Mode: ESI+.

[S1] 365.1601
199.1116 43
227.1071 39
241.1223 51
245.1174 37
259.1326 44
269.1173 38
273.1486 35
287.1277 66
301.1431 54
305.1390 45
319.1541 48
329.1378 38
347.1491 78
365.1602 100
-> Assigned ions: 347.1491 C19H23O6+, 301.1431 C18H21O4+, 287.1277 C17H19O4+. Composition C19H25O7+; not identified further. Eluted at 358 s.

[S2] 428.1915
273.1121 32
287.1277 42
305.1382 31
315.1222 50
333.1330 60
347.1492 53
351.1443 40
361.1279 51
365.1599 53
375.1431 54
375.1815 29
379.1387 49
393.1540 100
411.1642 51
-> Likely formula C20H26O9 ([M+NH4]+, ion C20H30NO9+). Eluted at 359 s.

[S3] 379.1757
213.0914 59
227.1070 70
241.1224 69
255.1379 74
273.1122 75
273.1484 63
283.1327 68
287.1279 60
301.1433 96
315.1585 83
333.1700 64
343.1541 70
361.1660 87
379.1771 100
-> Composition C20H27O7+; not identified further. Eluted at 358 s.

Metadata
Source given for the study: environmental samples
Instrument: Q Exactive
Study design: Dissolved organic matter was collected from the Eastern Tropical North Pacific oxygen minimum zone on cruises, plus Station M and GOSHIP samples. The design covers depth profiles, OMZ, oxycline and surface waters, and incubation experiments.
Extract: solid phase extraction (PPL), methanol
Method: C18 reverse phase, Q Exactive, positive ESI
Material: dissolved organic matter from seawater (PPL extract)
Study: Lab ETNP 2017 and 2018
